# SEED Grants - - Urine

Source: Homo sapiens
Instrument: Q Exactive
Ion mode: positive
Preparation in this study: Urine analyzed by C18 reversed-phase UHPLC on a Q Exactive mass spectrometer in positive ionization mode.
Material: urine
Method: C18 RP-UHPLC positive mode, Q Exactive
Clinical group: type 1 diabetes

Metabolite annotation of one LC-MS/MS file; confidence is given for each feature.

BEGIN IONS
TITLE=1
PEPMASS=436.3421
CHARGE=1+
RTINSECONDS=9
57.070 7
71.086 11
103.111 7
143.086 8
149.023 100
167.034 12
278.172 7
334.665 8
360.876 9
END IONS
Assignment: Likely formula C26H42O4 ([M+NH4]+, ion C26H46NO4+). Class: Benzene and substituted derivatives. Confidence 0.90.
Ranked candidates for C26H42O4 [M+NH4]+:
  Dinonyl phthalate, CCCCCCCCCOC(=O)c1ccccc1C(=O)OCCCCCCCCC, p=0.11
  Octyl decyl phthalate, CCCCCCCCCCOC(=O)c1ccccc1C(=O)OCCCCCCCC, p=0.05
  1-O-heptyl 2-O-undecyl benzene-1,2-dicarboxylate, CCCCCCCCCCCOC(=O)c1ccccc1C(=O)OCCCCCCC, p=0.04
  bis(2-ethylheptyl) benzene-1,2-dicarboxylate, CCCCCC(CC)COC(=O)c1ccccc1C(=O)OCC(CC)CCCCC, p=0.03
  something else, p=0.77
Assigned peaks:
  m/z 57.070 C4H9+
  m/z 71.086 C5H11+
  m/z 143.086 C11H11+
  m/z 149.023 C8H5O3+
  m/z 167.034 C8H7O4+

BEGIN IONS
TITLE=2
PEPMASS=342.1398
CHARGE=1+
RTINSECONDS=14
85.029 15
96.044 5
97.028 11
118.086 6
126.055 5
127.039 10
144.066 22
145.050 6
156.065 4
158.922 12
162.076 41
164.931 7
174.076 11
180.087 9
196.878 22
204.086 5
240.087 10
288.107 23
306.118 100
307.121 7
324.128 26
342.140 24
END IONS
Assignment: Likely formula C12H23NO10 ([M+H]+, ion C12H24NO10+). Confidence 0.96.
Assigned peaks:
  m/z 85.029 C4H5O2+
  m/z 96.044 C5H6NO+
  m/z 97.028 C5H5O2+
  m/z 118.086 C5H12NO2+
  m/z 126.055 C6H8NO2+
  m/z 127.039 C6H7O3+
  m/z 144.066 C6H10NO3+
  m/z 145.050 C6H9O4+
  m/z 156.065 C7H10NO3+
  m/z 162.076 C6H12NO4+
  m/z 174.076 C7H12NO4+
  m/z 180.087 C6H14NO5+
  m/z 204.086 C8H14NO5+
  m/z 240.087 C11H14NO5+
  m/z 288.107 C12H18NO7+
  m/z 306.118 C12H20NO8+
  m/z 324.128 C12H22NO9+
  m/z 342.140 C12H24NO10+ precursor

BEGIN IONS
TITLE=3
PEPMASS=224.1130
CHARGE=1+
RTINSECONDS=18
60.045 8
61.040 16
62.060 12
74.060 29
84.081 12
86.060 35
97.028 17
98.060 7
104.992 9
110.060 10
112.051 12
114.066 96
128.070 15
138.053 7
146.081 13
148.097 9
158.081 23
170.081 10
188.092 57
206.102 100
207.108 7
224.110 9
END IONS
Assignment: Likely formula C8H17NO6 ([M+H]+, ion C8H18NO6+). Confidence 0.96.
Assigned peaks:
  m/z 60.045 C2H6NO+
  m/z 62.060 C2H8NO+
  m/z 74.060 C3H8NO+
  m/z 84.081 C5H10N+
  m/z 86.060 C4H8NO+
  m/z 97.028 C5H5O2+
  m/z 98.060 C5H8NO+
  m/z 110.060 C6H8NO+
  m/z 128.070 C6H10NO2+
  m/z 146.081 C6H12NO3+
  m/z 148.097 C6H14NO3+
  m/z 158.081 C7H12NO3+
  m/z 170.081 C8H12NO3+
  m/z 188.092 C8H14NO4+
  m/z 206.102 C8H16NO5+
  m/z 224.110 C8H18NO6+ precursor

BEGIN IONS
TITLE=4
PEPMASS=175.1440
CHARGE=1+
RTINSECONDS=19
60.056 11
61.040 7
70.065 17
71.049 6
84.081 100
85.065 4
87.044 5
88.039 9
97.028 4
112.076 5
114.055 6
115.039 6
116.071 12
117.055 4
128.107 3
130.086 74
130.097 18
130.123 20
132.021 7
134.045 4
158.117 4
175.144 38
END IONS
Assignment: Composition C8H19N2O2+; not identified further. Class: Carboxylic acids and derivatives. Confidence 1.00.
Assigned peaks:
  m/z 70.065 C4H8N+
  m/z 71.049 C4H7O+
  m/z 84.081 C5H10N+
  m/z 87.044 C4H7O2+
  m/z 88.039 C3H6NO2+
  m/z 112.076 C6H10NO+
  m/z 116.071 C5H10NO2+
  m/z 130.086 C6H12NO2+
  m/z 130.123 C7H16NO+
  m/z 175.144 C8H19N2O2+ precursor

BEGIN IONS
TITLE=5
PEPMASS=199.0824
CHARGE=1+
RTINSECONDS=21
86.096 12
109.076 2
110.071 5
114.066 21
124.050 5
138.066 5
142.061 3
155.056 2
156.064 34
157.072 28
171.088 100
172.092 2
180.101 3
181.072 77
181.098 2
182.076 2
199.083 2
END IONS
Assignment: Likely formula C7H10N4O3 ([M+H]+, ion C7H11N4O3+). Confidence 0.97.
Assigned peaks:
  m/z 110.071 C5H8N3+
  m/z 114.066 C4H8N3O+
  m/z 124.050 C5H6N3O+
  m/z 138.066 C6H8N3O+
  m/z 156.064 C5H8N4O2+•
  m/z 157.072 C5H9N4O2+
  m/z 171.088 C6H11N4O2+
  m/z 181.072 C7H9N4O2+
  m/z 199.083 C7H11N4O3+ precursor

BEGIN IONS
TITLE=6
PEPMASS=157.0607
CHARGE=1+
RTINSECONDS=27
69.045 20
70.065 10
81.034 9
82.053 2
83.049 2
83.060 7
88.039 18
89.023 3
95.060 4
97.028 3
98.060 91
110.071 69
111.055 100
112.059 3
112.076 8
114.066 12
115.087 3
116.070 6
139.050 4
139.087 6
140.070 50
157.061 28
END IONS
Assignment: Likely formula C6H8N2O3 ([M+H]+, ion C6H9N2O3+). Confidence 0.99.
Assigned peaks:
  m/z 69.045 C3H5N2+
  m/z 70.065 C4H8N+
  m/z 81.034 C5H5O+
  m/z 83.060 C4H7N2+
  m/z 88.039 C3H6NO2+
  m/z 98.060 C5H8NO+
  m/z 111.055 C5H7N2O+
  m/z 157.061 C6H9N2O3+ precursor

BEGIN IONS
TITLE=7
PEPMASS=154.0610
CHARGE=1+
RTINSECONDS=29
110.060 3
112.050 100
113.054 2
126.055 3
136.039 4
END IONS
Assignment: Likely formula C6H7N3O2 ([M+H]+, ion C6H8N3O2+). Confidence 0.96.
Ranked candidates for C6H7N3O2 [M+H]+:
  N-(2-oxo-1H-pyrimidin-6-yl)acetamide, CC(=O)Nc1ccnc(=O)[nH]1, p=0.48
  something else, p=0.52
Assigned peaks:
  m/z 112.050 C4H6N3O+

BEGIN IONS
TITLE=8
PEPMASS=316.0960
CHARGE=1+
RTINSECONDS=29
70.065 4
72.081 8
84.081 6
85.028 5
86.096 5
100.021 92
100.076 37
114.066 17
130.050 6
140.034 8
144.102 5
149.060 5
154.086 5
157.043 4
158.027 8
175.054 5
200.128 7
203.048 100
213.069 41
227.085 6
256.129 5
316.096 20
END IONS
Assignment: Likely formula C12H17N3O5S ([M+H]+, ion C12H18N3O5S+). Confidence 0.90.
Assigned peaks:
  m/z 72.081 C4H10N+
  m/z 84.081 C5H10N+
  m/z 85.028 C4H5O2+
  m/z 86.096 C5H12N+
  m/z 100.021 C4H6NS+
  m/z 100.076 C5H10NO+
  m/z 114.066 C4H8N3O+
  m/z 130.050 C5H8NO3+
  m/z 140.034 C6H6NO3+
  m/z 144.102 C7H14NO2+
  m/z 149.060 C9H9O2+
  m/z 154.086 C8H12NO2+
  m/z 157.043 C6H9N2OS+
  m/z 158.027 C6H8NO2S+
  m/z 175.054 C6H11N2O2S+
  m/z 200.128 C10H18NO3+
  m/z 203.048 C7H11N2O3S+
  m/z 213.069 C9H13N2O2S+
  m/z 227.085 C10H15N2O2S+
  m/z 256.129 C11H18N3O4+
  m/z 316.096 C12H18N3O5S+ precursor

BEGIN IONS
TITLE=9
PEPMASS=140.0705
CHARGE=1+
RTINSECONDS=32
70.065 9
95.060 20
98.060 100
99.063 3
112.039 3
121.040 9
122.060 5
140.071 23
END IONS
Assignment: Composition C7H10NO2+; not identified further. Confidence 0.96.
Ranked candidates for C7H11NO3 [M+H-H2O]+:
  2-oxo-1-pyrrolidinepropionate, O=C(O)CCN1CCCC1=O, p=0.44
  something else, p=0.56
Assigned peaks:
  m/z 70.065 C4H8N+
  m/z 98.060 C5H8NO+
  m/z 122.060 C7H8NO+
  m/z 140.071 C7H10NO2+ precursor

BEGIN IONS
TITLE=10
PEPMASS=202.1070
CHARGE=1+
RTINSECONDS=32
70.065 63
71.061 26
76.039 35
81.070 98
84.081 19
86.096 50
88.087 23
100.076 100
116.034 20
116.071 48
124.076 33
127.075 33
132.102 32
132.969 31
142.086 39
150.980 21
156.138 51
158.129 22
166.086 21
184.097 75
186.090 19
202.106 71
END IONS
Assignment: Composition C9H16NO4+; not identified further. Confidence 1.00.
Assigned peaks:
  m/z 70.065 C4H8N+
  m/z 76.039 C2H6NO2+
  m/z 81.070 C6H9+
  m/z 84.081 C5H10N+
  m/z 86.096 C5H12N+
  m/z 100.076 C5H10NO+
  m/z 116.034 C4H6NO3+
  m/z 116.071 C5H10NO2+
  m/z 124.076 C7H10NO+
  m/z 127.075 C7H11O2+
  m/z 132.102 C6H14NO2+
  m/z 142.086 C7H12NO2+
  m/z 166.086 C9H12NO2+
  m/z 184.097 C9H14NO3+
  m/z 202.106 C9H16NO4+ precursor

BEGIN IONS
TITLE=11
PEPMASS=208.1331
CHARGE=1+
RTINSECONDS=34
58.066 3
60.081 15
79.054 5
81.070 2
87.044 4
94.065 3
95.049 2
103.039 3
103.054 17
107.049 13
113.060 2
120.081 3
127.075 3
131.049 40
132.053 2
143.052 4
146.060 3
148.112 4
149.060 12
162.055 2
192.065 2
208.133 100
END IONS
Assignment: Composition C12H18NO2+; not identified further. Confidence 1.00.
Assigned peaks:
  m/z 58.066 C3H8N+
  m/z 60.081 C3H10N+
  m/z 79.054 C6H7+
  m/z 81.070 C6H9+
  m/z 87.044 C4H7O2+
  m/z 94.065 C6H8N+
  m/z 95.049 C6H7O+
  m/z 103.054 C8H7+
  m/z 107.049 C7H7O+
  m/z 113.060 C6H9O2+
  m/z 120.081 C8H10N+
  m/z 127.075 C7H11O2+
  m/z 131.049 C9H7O+
  m/z 146.060 C9H8NO+
  m/z 148.112 C10H14N+
  m/z 149.060 C9H9O2+
  m/z 208.133 C12H18NO2+ precursor

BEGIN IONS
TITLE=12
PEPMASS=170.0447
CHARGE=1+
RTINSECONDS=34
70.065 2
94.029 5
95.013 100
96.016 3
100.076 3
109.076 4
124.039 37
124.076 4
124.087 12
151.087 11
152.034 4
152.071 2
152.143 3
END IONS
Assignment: Best structure, with high confidence: N-(2-furoyl)glycine, O=C(O)CNC(=O)c1ccco1 (C7H7NO4, [M+H]+). Confidence 0.94.
Ranked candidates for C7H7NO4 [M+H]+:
  N-(2-furoyl)glycine, O=C(O)CNC(=O)c1ccco1, p=0.94
  something else, p=0.06
Assigned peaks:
  m/z 94.029 C5H4NO+
  m/z 95.013 C5H3O2+ from *C(=O)c1ccco1
  m/z 124.039 C6H6NO2+

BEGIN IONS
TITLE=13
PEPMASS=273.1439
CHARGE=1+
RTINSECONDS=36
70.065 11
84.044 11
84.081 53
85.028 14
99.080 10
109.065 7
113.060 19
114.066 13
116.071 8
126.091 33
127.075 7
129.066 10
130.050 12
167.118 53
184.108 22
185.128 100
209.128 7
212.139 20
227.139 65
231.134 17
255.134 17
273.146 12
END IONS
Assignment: Likely formula C12H20N2O5 ([M+H]+, ion C12H21N2O5+). Confidence 0.94.
Ranked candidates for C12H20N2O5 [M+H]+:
  2-acetamido-6-(4-hydroxy-2-oxopyrrolidin-1-yl)hexanoic acid, CC(=O)NC(CCCCN1CC(O)CC1=O)C(=O)O, p=0.10
  something else, p=0.90
Assigned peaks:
  m/z 70.065 C4H8N+
  m/z 84.044 C4H6NO+
  m/z 84.081 C5H10N+
  m/z 85.028 C4H5O2+
  m/z 99.080 C6H11O+
  m/z 109.065 C7H9O+
  m/z 113.060 C6H9O2+
  m/z 116.071 C5H10NO2+
  m/z 126.091 C7H12NO+
  m/z 127.075 C7H11O2+
  m/z 129.066 C5H9N2O2+
  m/z 130.050 C5H8NO3+
  m/z 167.118 C9H15N2O+
  m/z 185.128 C9H17N2O2+
  m/z 209.128 C11H17N2O2+
  m/z 227.139 C11H19N2O3+
  m/z 231.134 C10H19N2O4+
  m/z 255.134 C12H19N2O4+
  m/z 273.146 C12H21N2O5+ precursor

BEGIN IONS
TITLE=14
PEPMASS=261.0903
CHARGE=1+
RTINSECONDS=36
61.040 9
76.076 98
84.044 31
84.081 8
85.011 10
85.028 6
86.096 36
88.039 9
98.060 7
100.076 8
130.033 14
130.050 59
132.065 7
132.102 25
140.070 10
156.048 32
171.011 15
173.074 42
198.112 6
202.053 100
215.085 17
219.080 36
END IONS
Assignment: Likely formula C10H16N2O4S ([M+H]+, ion C10H17N2O4S+). Class: Carboxylic acids and derivatives. Confidence 0.95.
Assigned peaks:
  m/z 76.076 C3H10NO+
  m/z 84.044 C4H6NO+
  m/z 84.081 C5H10N+
  m/z 85.011 C4H5S+
  m/z 85.028 C4H5O2+
  m/z 86.096 C5H12N+
  m/z 88.039 C3H6NO2+
  m/z 98.060 C5H8NO+
  m/z 100.076 C5H10NO+
  m/z 130.033 C5H8NOS+
  m/z 130.050 C5H8NO3+
  m/z 132.065 C5H10NO3+
  m/z 132.102 C6H14NO2+
  m/z 140.070 C7H10NO2+
  m/z 156.048 C7H10NOS+
  m/z 171.011 C7H7O3S+
  m/z 173.074 C7H13N2OS+
  m/z 198.112 C10H16NO3+
  m/z 202.053 C8H12NO3S+
  m/z 215.085 C9H15N2O2S+
  m/z 219.080 C8H15N2O3S+

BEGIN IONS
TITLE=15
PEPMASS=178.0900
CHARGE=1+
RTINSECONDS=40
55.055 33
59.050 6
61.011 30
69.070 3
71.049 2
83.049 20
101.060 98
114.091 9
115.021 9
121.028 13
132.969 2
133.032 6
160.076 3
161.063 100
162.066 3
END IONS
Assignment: Composition C7H16NO2S+; not identified further. Confidence 1.00.
Assigned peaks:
  m/z 55.055 C4H7+
  m/z 59.050 C3H7O+
  m/z 61.011 C2H5S+
  m/z 83.049 C5H7O+
  m/z 101.060 C5H9O2+
  m/z 114.091 C6H12NO+
  m/z 115.021 C5H7OS+
  m/z 133.032 C5H9O2S+
  m/z 161.063 C7H13O2S+

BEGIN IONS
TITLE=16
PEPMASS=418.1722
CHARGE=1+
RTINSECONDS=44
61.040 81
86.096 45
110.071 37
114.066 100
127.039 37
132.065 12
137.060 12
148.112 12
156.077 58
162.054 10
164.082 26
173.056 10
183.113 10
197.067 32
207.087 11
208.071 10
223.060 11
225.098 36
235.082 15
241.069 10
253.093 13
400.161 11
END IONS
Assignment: Likely formula C19H23N5O6 ([M+H]+, ion C19H24N5O6+). Confidence 0.97.
Ranked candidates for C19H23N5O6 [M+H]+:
  NC(CC(=O)O)C(=O)NC(Cc1cnc[nH]1)C(=O)NC(Cc1ccccc1)C(=O)O, p=0.43
  NC(CC(=O)O)C(=O)NC(Cc1ccccc1)C(=O)NC(Cc1cnc[nH]1)C(=O)O, p=0.03
  something else, p=0.54
Assigned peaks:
  m/z 86.096 C5H12N+
  m/z 110.071 C5H8N3+
  m/z 114.066 C4H8N3O+
  m/z 127.039 C6H7O3+
  m/z 132.065 C5H10NO3+
  m/z 137.060 C8H9O2+
  m/z 148.112 C10H14N+
  m/z 156.077 C6H10N3O2+
  m/z 162.054 C9H8NO2+
  m/z 164.082 C8H10N3O+
  m/z 173.056 C6H9N2O4+
  m/z 183.113 C9H15N2O2+
  m/z 197.067 C7H9N4O3+
  m/z 207.087 C9H11N4O2+
  m/z 208.071 C9H10N3O3+
  m/z 223.060 C11H11O5+
  m/z 225.098 C9H13N4O3+
  m/z 235.082 C10H11N4O3+
  m/z 253.093 C10H13N4O4+
  m/z 400.161 C19H22N5O5+

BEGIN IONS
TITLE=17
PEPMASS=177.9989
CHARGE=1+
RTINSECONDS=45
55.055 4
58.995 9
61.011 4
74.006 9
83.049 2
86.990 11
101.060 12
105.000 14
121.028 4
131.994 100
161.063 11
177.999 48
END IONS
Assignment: Composition C5H8NO2S2+; not identified further. Confidence 0.98.
Assigned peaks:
  m/z 58.995 C2H3S+
  m/z 74.006 C2H4NS+
  m/z 86.990 C3H3OS+
  m/z 105.000 C3H5O2S+
  m/z 131.994 C4H6NS2+
  m/z 177.999 C5H8NO2S2+ precursor

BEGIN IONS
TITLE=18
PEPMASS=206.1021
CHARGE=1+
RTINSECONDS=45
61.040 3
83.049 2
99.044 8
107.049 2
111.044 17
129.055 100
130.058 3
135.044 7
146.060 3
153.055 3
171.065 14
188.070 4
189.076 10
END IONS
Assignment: Composition C8H16NO5+; not identified further. Confidence 1.00.
Assigned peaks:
  m/z 99.044 C5H7O2+
  m/z 111.044 C6H7O2+
  m/z 129.055 C6H9O3+
  m/z 135.044 C8H7O2+
  m/z 171.065 C8H11O4+
  m/z 189.076 C8H13O5+

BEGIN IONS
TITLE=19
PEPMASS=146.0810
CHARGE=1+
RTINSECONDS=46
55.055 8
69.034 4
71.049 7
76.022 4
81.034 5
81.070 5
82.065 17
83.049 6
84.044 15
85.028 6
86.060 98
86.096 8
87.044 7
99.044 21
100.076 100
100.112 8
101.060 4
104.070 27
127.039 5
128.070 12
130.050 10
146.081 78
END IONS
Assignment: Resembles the [M+H]+ spectrum of 3-hydroxybutyroyl 5-aminovaleric acid (CC(O)CC(=O)NCCCCC(=O)O, m/z 204.1230); the precursor differs by -C3H6O. (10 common, 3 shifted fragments) Likely C6H11NO3, observed as [M+H]+. Treat the relationship as a lead only.
Assigned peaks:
  m/z 55.055 C4H7+
  m/z 69.034 C4H5O+
  m/z 82.065 C5H8N+
  m/z 83.049 C5H7O+
  m/z 86.060 C4H8NO+
  m/z 87.044 C4H7O2+
  m/z 100.076 C5H10NO+
  m/z 101.060 C5H9O2+
  m/z 104.070 C4H10NO2+
  m/z 128.070 C6H10NO2+
  m/z 130.050 C5H8NO3+
  m/z 146.081 C6H12NO3+ precursor

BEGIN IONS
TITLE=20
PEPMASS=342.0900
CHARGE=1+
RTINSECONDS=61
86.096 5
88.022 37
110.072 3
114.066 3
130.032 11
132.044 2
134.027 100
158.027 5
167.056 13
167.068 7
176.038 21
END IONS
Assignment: Ion C17H16N3O3S+; neutral C17H15N3O3S, RDBE 12; structure open.
Assigned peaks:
  m/z 88.022 C3H6NS+
  m/z 130.032 C5H8NOS+
  m/z 134.027 C4H8NO2S+
  m/z 158.027 C6H8NO2S+
  m/z 176.038 C6H10NO3S+
